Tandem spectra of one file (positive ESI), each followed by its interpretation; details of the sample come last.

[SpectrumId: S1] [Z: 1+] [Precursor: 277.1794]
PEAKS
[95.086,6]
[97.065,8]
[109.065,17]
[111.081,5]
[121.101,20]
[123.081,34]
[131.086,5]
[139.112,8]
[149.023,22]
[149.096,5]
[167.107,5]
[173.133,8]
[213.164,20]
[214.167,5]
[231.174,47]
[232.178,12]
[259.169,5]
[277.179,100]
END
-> Ion formula C17H25O3+; adduct and structure open. RT = 192 s.
Annotated peaks: 277.179 C17H25O3+ precursor; 259.169 C17H23O2+; 231.174 C16H23O+; 213.164 C16H21+; 173.133 C13H17+; 167.107 C10H15O2+; 149.096 C10H13O+; 149.023 C8H5O3+; 139.112 C9H15O+; 131.086 C10H11+; 123.081 C8H11O+; 121.101 C9H13+; 111.081 C7H11O+; 109.065 C7H9O+; 97.065 C6H9O+; 95.086 C7H11+

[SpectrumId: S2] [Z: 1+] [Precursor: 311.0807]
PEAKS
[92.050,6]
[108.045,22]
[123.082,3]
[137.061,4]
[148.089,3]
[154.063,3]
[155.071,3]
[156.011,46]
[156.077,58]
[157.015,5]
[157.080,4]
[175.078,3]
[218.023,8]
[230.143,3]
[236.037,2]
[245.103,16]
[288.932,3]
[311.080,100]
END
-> C12H14N4O4S, [M+H]+: Sulfadimethoxine or an isomer (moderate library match). COc1cc(NS(=O)(=O)c2ccc(N)cc2)nc(OC)n1 The spectrum does not separate it from Sulfadoxine (COc1ncnc(NS(=O)(=O)c2ccc(N)cc2)c1OC). (Benzene and substituted derivatives). RT = 192 s.
Annotated peaks: 311.080 C12H15N4O4S+ precursor; 245.103 C12H13N4O2+; 236.037 C11H10NO3S+; 218.023 C6H8N3O4S+; 156.077 C6H10N3O2+; 156.011 C6H6NO2S+; 155.071 C8H11O3+; 108.045 C6H6NO+; 92.050 C6H6N+

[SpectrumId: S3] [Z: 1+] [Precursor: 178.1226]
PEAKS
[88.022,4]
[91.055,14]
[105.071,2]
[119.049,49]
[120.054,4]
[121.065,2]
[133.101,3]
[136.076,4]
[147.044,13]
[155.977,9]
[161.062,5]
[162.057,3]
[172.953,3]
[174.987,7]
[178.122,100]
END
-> Ion formula C11H16NO+; adduct and structure open. RT = 193 s.
Annotated peaks: 178.122 C11H16NO+ precursor; 136.076 C8H10NO+; 133.101 C10H13+; 121.065 C8H9O+; 119.049 C8H7O+; 91.055 C7H7+

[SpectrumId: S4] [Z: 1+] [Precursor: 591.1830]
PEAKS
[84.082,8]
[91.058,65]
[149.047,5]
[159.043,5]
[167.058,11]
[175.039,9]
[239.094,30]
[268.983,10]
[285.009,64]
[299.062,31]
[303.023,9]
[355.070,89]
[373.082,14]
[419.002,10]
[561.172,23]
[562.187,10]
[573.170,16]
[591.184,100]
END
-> No annotation. RT = 194 s

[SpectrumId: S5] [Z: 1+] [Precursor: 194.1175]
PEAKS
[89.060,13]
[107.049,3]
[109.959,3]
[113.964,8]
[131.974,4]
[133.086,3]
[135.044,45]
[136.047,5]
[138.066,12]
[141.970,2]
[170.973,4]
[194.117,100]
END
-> Ion formula C11H16NO2+; adduct and structure open. RT = 196 s.
Annotated peaks: 194.117 C11H16NO2+ precursor; 135.044 C8H7O2+; 107.049 C7H7O+

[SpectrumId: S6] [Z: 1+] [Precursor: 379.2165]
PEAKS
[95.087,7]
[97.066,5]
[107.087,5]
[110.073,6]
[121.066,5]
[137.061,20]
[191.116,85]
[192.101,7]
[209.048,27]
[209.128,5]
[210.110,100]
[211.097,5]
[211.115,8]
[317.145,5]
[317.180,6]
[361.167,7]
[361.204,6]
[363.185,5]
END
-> Not annotated. RT = 198 s

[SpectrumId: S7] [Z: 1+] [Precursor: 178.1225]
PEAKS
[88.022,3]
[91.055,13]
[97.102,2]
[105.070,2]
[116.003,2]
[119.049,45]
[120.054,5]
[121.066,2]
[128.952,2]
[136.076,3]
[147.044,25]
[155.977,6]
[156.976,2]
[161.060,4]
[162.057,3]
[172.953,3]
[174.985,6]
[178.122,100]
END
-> Ion formula C11H16NO+; adduct and structure open. RT = 198 s.
Annotated peaks: 178.122 C11H16NO+ precursor; 136.076 C8H10NO+; 119.049 C8H7O+; 105.070 C8H9+; 97.102 C7H13+; 91.055 C7H7+

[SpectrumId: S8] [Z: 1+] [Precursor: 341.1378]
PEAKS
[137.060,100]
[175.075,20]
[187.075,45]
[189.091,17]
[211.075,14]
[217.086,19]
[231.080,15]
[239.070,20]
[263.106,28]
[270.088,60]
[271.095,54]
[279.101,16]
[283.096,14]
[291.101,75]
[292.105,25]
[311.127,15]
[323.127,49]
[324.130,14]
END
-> Ion formula C20H21O5+; adduct and structure open. Class: Furanoid lignans. RT = 199 s.
Annotated peaks: 323.127 C20H19O4+; 311.127 C19H19O4+; 291.101 C19H15O3+; 283.096 C17H15O4+; 279.101 C18H15O3+; 270.088 C16H14O4+•; 263.106 C18H15O2+; 239.070 C15H11O3+; 231.080 C17H11O+; 217.086 C13H13O3+; 211.075 C14H11O2+; 189.091 C12H13O2+; 187.075 C12H11O2+; 175.075 C11H11O2+; 137.060 C8H9O2+

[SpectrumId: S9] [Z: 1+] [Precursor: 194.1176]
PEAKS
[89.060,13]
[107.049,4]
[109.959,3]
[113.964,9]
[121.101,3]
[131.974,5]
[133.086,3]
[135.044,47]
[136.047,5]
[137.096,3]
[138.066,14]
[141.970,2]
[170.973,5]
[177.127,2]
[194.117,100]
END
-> Ion formula C11H16NO2+; adduct and structure open. RT = 202 s.
Annotated peaks: 194.117 C11H16NO2+ precursor; 137.096 C9H13O+; 135.044 C8H7O2+; 121.101 C9H13+; 107.049 C7H7O+

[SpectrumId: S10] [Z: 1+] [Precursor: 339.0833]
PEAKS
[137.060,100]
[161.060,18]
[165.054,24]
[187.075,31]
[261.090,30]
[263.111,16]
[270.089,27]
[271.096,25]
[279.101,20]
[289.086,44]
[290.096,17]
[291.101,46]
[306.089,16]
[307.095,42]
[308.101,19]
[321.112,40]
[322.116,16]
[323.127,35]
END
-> No confident match or formula. RT = 203 s

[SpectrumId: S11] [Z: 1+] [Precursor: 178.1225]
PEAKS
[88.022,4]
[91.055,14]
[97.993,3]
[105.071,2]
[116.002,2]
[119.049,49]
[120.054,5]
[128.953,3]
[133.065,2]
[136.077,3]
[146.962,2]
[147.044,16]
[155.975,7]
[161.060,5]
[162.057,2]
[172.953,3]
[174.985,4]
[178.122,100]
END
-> Ion formula C11H16NO+; adduct and structure open. RT = 205 s.
Annotated peaks: 178.122 C11H16NO+ precursor; 133.065 C9H9O+; 119.049 C8H7O+; 91.055 C7H7+

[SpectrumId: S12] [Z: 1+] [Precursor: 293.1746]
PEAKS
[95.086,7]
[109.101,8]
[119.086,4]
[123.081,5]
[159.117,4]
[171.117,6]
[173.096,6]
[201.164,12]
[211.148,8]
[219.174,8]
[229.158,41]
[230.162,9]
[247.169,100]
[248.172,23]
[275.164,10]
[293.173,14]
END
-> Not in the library, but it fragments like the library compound (CC(C(=O)O)=C1CCC2(C)CCC(O)C(C)C2C1=O) offset by +26.0157 = +C2H2. So [M+H]+ of C17H24O4. The link is tentative. RT = 207 s.
Annotated peaks: 293.173 C17H25O4+ precursor; 275.164 C17H23O3+; 247.169 C16H23O2+; 229.158 C16H21O+; 219.174 C15H23O+; 211.148 C16H19+; 201.164 C15H21+; 173.096 C12H13O+; 171.117 C13H15+; 159.117 C12H15+; 123.081 C8H11O+; 119.086 C9H11+; 109.101 C8H13+; 95.086 C7H11+

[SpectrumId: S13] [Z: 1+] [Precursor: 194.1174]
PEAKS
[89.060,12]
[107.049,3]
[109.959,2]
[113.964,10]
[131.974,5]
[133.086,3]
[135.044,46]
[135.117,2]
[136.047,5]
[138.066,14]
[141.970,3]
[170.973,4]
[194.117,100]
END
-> Ion formula C11H16NO2+; adduct and structure open. RT = 208 s.
Annotated peaks: 194.117 C11H16NO2+ precursor; 135.117 C10H15+; 135.044 C8H7O2+; 107.049 C7H7O+

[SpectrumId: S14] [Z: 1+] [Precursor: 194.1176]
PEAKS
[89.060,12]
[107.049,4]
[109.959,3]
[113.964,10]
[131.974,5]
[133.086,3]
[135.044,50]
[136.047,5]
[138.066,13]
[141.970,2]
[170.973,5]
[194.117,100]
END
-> Ion formula C11H16NO2+; adduct and structure open. RT = 214 s.
Annotated peaks: 194.117 C11H16NO2+ precursor; 135.044 C8H7O2+; 107.049 C7H7O+

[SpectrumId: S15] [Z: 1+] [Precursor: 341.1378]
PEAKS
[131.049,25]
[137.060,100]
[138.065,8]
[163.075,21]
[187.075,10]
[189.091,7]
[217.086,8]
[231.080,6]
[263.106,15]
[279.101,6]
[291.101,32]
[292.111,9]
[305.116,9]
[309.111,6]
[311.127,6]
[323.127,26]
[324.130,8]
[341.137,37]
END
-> Ion formula C20H21O5+; adduct and structure open. RT = 215 s.
Ranked candidates for C20H22O6 [M+H-H2O]+: pinoresinol, COc1cc(C2OCC3C(c4ccc(O)c(OC)c4)OCC23)ccc1O 35%; Dehydrodiconiferyl alcohol, COc1cc(C2Oc3c(OC)cc(C=CCO)cc3C2CO)ccc1O 3%; not listed 62%
Annotated peaks: 341.137 C20H21O5+ precursor; 323.127 C20H19O4+; 311.127 C19H19O4+; 305.116 C20H17O3+; 291.101 C19H15O3+; 279.101 C18H15O3+; 263.106 C18H15O2+; 231.080 C17H11O+; 217.086 C13H13O3+; 189.091 C12H13O2+; 187.075 C12H11O2+; 163.075 C10H11O2+; 137.060 C8H9O2+; 131.049 C9H7O+

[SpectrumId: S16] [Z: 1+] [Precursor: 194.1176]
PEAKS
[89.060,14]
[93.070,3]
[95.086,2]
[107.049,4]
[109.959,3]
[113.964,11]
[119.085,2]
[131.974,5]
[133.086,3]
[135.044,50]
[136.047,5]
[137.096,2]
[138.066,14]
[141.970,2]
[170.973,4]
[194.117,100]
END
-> Ion formula C11H16NO2+; adduct and structure open. RT = 220 s.
Annotated peaks: 194.117 C11H16NO2+ precursor; 137.096 C9H13O+; 135.044 C8H7O2+; 119.085 C9H11+; 107.049 C7H7O+; 95.086 C7H11+; 93.070 C7H9+

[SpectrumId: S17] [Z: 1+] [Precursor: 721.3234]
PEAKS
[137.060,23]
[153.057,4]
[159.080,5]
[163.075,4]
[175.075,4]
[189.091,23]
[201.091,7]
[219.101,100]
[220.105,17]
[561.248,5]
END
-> Ion formula C40H49O12+; adduct and structure open. RT = 220 s.
Ranked candidates for C20H24O6 [2M+H]+: Isolariciresinol, COc1cc(C2c3cc(O)c(OC)cc3CC(CO)C2CO)ccc1O 30%; not listed 70%
Annotated peaks: 561.248 C33H37O8+; 219.101 C13H15O3+; 201.091 C13H13O2+; 189.091 C12H13O2+; 175.075 C11H11O2+; 163.075 C10H11O2+; 159.080 C11H11O+; 137.060 C8H9O2+

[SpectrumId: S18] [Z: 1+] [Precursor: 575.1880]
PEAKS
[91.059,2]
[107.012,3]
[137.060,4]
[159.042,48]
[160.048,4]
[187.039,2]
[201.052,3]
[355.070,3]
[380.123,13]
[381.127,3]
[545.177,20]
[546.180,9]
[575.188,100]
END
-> No confident match or formula. RT = 224 s

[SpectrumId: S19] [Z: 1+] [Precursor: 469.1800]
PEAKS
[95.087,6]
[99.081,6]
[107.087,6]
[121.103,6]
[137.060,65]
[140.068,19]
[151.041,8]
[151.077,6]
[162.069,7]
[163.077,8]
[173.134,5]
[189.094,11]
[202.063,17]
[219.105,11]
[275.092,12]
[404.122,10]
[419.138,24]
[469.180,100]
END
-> Unknown. RT = 228 s

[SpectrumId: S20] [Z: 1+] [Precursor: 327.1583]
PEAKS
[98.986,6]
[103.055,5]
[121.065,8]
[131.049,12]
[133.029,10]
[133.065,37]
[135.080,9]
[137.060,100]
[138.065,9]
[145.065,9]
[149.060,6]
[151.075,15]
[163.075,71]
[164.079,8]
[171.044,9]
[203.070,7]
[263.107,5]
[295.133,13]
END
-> Ion formula C20H23O4+; adduct and structure open. RT = 228 s.
Annotated peaks: 295.133 C19H19O3+; 263.107 C18H15O2+; 203.070 C12H11O3+; 171.044 C11H7O2+; 163.075 C10H11O2+; 151.075 C9H11O2+; 149.060 C9H9O2+; 145.065 C10H9O+; 137.060 C8H9O2+; 135.080 C9H11O+; 133.065 C9H9O+; 133.029 C8H5O2+; 131.049 C9H7O+; 121.065 C8H9O+; 103.055 C8H7+

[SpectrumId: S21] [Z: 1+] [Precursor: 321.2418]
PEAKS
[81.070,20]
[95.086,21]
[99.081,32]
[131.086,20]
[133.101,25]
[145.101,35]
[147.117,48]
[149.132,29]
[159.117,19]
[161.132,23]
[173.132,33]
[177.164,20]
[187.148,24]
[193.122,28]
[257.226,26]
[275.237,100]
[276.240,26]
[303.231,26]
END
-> Ion formula C20H33O3+; adduct and structure open. Class: Prenol lipids. RT = 229 s.
Annotated peaks: 303.231 C20H31O2+; 275.237 C19H31O+; 257.226 C19H29+; 193.122 C12H17O2+; 187.148 C14H19+; 177.164 C13H21+; 173.132 C13H17+; 161.132 C12H17+; 159.117 C12H15+; 149.132 C11H17+; 147.117 C11H15+; 145.101 C11H13+; 133.101 C10H13+; 131.086 C10H11+; 99.081 C6H11O+; 95.086 C7H11+; 81.070 C6H9+

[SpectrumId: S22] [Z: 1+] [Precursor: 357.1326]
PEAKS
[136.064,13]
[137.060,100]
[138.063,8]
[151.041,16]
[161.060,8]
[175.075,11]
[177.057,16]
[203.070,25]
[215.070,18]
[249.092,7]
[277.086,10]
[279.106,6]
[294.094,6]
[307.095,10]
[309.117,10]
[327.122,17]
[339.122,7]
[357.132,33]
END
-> Ion formula C20H21O6+; adduct and structure open. RT = 229 s.
Ranked candidates: Pluviatilol, COc1cc(C2OCC3C(c4ccc5c(c4)OCO5)OCC23)ccc1O as [M+H]+ 27%; 6-hydroxypinoresinol, COc1cc(C2OCC3C2COC3(O)c2ccc(O)c(OC)c2)ccc1O as [M+H-H2O]+ 23%; 4alpha-hydroxypinoresinol, COc1cc(C2OC(O)C3C(c4ccc(O)c(OC)c4)OCC23)ccc1O as [M+H-H2O]+ 9%; COc1cc(C2OCC3C2=COC3c2ccc(O)c(OC)c2)ccc1O as [M+H]+ (in silico) 4%; not listed 37%
Annotated peaks: 357.132 C20H21O6+ precursor; 339.122 C20H19O5+; 327.122 C19H19O5+; 307.095 C19H15O4+; 277.086 C18H13O3+; 249.092 C17H13O2+; 215.070 C13H11O3+; 203.070 C12H11O3+; 175.075 C11H11O2+; 161.060 C10H9O2+; 137.060 C8H9O2+

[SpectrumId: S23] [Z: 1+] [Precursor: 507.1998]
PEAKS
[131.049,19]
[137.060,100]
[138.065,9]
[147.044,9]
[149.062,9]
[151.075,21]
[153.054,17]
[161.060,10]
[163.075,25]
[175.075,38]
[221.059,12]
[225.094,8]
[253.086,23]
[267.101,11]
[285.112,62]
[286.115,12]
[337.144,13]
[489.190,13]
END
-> Likely formula C29H30O8 ([M+H]+, ion C29H31O8+). RT = 230 s.
Annotated peaks: 489.190 C29H29O7+; 337.144 C21H21O4+; 285.112 C17H17O4+; 267.101 C17H15O3+; 253.086 C16H13O3+; 221.059 C15H9O2+; 175.075 C11H11O2+; 163.075 C10H11O2+; 161.060 C10H9O2+; 153.054 C8H9O3+; 151.075 C9H11O2+; 147.044 C9H7O2+; 137.060 C8H9O2+; 131.049 C9H7O+

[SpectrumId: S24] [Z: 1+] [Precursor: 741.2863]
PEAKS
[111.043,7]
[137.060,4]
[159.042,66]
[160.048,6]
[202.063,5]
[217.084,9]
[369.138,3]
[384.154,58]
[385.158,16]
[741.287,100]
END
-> No confident match or formula. RT = 232 s

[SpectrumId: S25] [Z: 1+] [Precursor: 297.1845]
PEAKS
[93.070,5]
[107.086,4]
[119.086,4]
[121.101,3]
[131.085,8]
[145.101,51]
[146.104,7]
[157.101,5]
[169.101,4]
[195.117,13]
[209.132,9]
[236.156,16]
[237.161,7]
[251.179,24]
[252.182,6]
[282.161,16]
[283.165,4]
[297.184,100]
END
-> Ion formula C20H25O2+; adduct and structure open. Class: Prenol lipids. RT = 234 s.
Annotated peaks: 297.184 C20H25O2+ precursor; 282.161 C19H22O2+•; 251.179 C19H23+; 236.156 C18H20+•; 209.132 C16H17+; 195.117 C15H15+; 169.101 C13H13+; 157.101 C12H13+; 145.101 C11H13+; 131.085 C10H11+; 121.101 C9H13+; 119.086 C9H11+; 107.086 C8H11+; 93.070 C7H9+

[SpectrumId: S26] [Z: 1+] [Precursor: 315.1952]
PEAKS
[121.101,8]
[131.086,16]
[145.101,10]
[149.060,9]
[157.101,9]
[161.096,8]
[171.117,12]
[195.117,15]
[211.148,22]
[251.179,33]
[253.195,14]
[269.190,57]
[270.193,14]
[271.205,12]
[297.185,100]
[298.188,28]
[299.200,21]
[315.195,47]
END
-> Ion formula C20H27O3+; adduct and structure open. Class: Prenol lipids. RT = 235 s.
Annotated peaks: 315.195 C20H27O3+ precursor; 297.185 C20H25O2+; 271.205 C19H27O+; 269.190 C19H25O+; 253.195 C19H25+; 251.179 C19H23+; 211.148 C16H19+; 195.117 C15H15+; 171.117 C13H15+; 161.096 C11H13O+; 157.101 C12H13+; 149.060 C9H9O2+; 145.101 C11H13+; 131.086 C10H11+; 121.101 C9H13+

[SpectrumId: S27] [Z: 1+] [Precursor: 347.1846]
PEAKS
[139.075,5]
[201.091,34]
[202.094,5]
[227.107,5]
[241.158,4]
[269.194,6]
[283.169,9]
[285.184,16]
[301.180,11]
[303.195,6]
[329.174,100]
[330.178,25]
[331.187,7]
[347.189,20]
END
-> Likely formula C20H26O5 ([M+H]+, ion C20H27O5+). Class: Prenol lipids. RT = 235 s.
Annotated peaks: 347.189 C20H27O5+ precursor; 329.174 C20H25O4+; 303.195 C19H27O3+; 301.180 C19H25O3+; 285.184 C19H25O2+; 283.169 C19H23O2+; 241.158 C17H21O+; 227.107 C15H15O2+; 201.091 C13H13O2+; 139.075 C8H11O2+

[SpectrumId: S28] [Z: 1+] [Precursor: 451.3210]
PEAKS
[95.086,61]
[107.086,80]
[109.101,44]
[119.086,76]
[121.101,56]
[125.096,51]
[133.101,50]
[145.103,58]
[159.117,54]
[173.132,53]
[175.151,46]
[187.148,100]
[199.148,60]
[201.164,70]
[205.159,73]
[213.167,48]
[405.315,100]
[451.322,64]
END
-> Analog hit: 3-Hydroxy-11-ursen-28,13-olide | CC1CCC23CCC4(C)C5(C)CCC6C(C)(C)C(O)CCC6(C)C5C=CC4(OC2=O)C3C1C | [M+H-H2O]+ | delta +13.9793 | +O -H2. That gives C30H43O3+. Likely change: CH2 oxidized to a carbonyl. Treat the relationship as a lead only. RT = 238 s.
Annotated peaks: 451.322 C30H43O3+ precursor; 405.315 C29H41O+; 205.159 C14H21O+; 201.164 C15H21+; 199.148 C15H19+; 187.148 C14H19+; 173.132 C13H17+; 159.117 C12H15+; 133.101 C10H13+; 121.101 C9H13+; 119.086 C9H11+; 109.101 C8H13+; 107.086 C8H11+; 95.086 C7H11+

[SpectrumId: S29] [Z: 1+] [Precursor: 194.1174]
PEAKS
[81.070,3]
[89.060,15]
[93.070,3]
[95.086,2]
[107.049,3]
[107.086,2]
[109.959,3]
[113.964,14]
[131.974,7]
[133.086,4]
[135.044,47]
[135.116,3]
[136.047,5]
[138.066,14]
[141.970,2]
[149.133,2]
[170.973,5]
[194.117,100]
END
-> Ion formula C11H16NO2+; adduct and structure open. RT = 239 s.
Annotated peaks: 194.117 C11H16NO2+ precursor; 135.116 C10H15+; 135.044 C8H7O2+; 107.086 C8H11+; 107.049 C7H7O+; 95.086 C7H11+; 93.070 C7H9+; 81.070 C6H9+

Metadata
Study organism: Homo sapiens
Mass spectrometer: Q Exactive
Preparation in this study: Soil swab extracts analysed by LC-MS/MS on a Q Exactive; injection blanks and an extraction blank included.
Treatment: corpse decomposition
Material: soil beneath corpse left hip
Health: pre rupture
Setting: pine forest
Time: 2 days since placement
Study: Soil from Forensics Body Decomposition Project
Tags: Corpse, Swab, Decomposition
MassIVE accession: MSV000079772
